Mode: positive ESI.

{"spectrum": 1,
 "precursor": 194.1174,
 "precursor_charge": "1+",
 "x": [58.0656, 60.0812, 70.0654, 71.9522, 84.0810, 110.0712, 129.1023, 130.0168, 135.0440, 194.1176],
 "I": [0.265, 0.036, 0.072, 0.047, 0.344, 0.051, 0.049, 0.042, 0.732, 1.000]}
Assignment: Main product ions: 135.0440 C8H7O2+, 84.0810 C5H10N+, 70.0654 C4H8N+, 60.0812 C3H10N+, 58.0656 C3H8N+. Likely formula C11H15NO2 ([M+H]+, ion C11H16NO2+). RT 0.2 min.

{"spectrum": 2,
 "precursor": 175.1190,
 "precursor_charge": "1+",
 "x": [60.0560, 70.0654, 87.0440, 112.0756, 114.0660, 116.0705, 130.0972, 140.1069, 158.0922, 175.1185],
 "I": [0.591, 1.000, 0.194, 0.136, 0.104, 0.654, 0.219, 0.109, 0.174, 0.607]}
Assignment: Peaks explained: 158.0922 C6H12N3O2+, 130.0972 C5H12N3O+, 116.0705 C5H10NO2+, 70.0654 C4H8N+. Formula C6H14N4O2, ion [M+H]+. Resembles Arginine (C(CCC(N)C(=O)O)NC(=N)N) but not peak for peak; possibly an isomer. RT 0.3 min.

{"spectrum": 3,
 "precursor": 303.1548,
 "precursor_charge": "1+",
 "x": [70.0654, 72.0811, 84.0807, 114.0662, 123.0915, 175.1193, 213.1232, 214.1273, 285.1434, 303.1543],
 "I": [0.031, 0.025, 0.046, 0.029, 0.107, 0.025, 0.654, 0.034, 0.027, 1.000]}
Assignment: Tentative composition C13H23N2O6+. Another ion of the same compound would help confirm this. RT 0.3 min.

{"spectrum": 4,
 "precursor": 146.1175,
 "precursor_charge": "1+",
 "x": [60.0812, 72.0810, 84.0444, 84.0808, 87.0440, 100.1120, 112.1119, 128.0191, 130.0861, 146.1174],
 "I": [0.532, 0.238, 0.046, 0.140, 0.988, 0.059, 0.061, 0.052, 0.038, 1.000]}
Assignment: Main product ions: 87.0440 C4H7O2+, 60.0812 C3H10N+. Composition C7H16NO2+; not identified further. RT 0.3 min.

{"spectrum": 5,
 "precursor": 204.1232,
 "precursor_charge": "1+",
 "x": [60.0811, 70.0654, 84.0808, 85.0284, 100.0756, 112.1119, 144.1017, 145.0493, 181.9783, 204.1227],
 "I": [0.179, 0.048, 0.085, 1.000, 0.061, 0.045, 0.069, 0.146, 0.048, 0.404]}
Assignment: Assigned ions: 145.0493 C6H9O4+, 144.1017 C7H14NO2+, 100.0756 C5H10NO+, 85.0284 C4H5O2+, 84.0808 C5H10N+, 60.0811 C3H10N+. Composition C9H18NO4+; not identified further. RT 0.3 min.

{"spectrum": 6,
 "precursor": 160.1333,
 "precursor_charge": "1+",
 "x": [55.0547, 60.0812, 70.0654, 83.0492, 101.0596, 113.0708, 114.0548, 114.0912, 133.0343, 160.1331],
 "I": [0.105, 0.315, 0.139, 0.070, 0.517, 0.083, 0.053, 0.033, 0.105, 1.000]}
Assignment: Peaks explained: 101.0596 C5H9O2+, 70.0654 C4H8N+, 60.0812 C3H10N+, 55.0547 C4H7+. Composition C8H18NO2+; not identified further. RT 0.3 min.

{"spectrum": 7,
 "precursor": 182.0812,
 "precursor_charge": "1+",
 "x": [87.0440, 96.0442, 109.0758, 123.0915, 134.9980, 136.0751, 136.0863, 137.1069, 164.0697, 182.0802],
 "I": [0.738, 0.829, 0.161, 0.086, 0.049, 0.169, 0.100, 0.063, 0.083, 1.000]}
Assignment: Peaks explained: 136.0751 C8H10NO+, 96.0442 C5H6NO+, 87.0440 C4H7O2+. Composition C9H12NO3+; not identified further. RT 0.3 min.
Ranked candidates for C9H11NO3 [M+H]+: 4-(4-oxo-1-pyridinyl)butanoic acid, O=C(O)CCCn1ccc(=O)cc1, p=0.06; 4-(2-oxo-1-pyridinyl)butanoic acid, O=C(O)CCCn1ccccc1=O, p=0.04; O=C([O-])CCC[n+]1cccc(O)c1 (in silico), p=0.04; other, p=0.86

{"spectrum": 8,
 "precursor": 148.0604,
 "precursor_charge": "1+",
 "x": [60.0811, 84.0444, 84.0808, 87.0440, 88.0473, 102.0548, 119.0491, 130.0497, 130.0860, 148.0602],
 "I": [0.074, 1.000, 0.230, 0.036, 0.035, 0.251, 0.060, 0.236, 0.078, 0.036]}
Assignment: Neutral losses: H2O (water) to 130.0497, CH2O2 (formic acid (or H2O + CO)) to 102.0548. C5H9NO4, [M+H]+: glutamic acid or an isomer (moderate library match). C(CC(N)C(=O)O)C(=O)O. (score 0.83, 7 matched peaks). RT 0.3 min.

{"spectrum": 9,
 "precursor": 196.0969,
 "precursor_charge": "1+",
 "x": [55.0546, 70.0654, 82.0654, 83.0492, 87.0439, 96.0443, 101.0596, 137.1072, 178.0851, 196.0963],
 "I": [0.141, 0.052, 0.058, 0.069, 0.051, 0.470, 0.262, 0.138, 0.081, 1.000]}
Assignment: Peaks explained: 101.0596 C5H9O2+, 96.0443 C5H6NO+, 83.0492 C5H7O+, 82.0654 C5H8N+, 70.0654 C4H8N+, 55.0546 C4H7+. Composition C10H14NO3+; not identified further. RT 0.3 min.

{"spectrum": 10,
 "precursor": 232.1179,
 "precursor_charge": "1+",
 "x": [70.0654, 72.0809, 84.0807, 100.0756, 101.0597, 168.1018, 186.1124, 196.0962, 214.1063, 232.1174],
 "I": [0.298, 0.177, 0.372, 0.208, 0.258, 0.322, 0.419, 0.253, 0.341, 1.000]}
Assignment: Fragment formulas: 186.1124 C9H16NO3+, 168.1018 C9H14NO2+, 84.0807 C5H10N+. Composition C10H18NO5+; not identified further. RT 0.3 min.
Ranked candidates: CC(C)C(NCC(=O)C(O)C(O)CO)C(=O)O as [M+H-H2O]+, p=0.08; CC(C)C(C(=O)O)N1CC(O)CC1C(=O)O as [M+H]+, p=0.05; other, p=0.87

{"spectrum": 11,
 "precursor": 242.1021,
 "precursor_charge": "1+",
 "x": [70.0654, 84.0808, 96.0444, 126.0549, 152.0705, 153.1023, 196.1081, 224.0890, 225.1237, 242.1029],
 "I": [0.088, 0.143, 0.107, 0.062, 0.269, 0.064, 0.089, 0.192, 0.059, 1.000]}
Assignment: Main product ions: 152.0705 C8H10NO2+, 84.0808 C5H10N+. Composition C11H16NO5+; not identified further. RT 0.4 min.

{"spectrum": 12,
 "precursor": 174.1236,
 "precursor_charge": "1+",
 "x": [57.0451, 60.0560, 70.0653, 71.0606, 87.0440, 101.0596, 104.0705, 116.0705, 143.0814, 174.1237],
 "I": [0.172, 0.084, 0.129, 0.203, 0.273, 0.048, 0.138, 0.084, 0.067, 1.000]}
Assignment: Likely formula C7H15N3O2 ([M+H]+, ion C7H16N3O2+). RT 0.4 min.
Ranked candidates for C7H15N3O2 [M+H]+: CN=C(NC)NCCCC(=O)O (in silico), p=0.21; other, p=0.79

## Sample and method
Sample origin: Rattus norvegicus
Mass spectrometer: Q Exactive
Method: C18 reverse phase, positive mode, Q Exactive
Extract: 50% MeOH
Setting: site MI
Material: cecum
Study: CMI - SEED - Cecum Metabolomics
Accession: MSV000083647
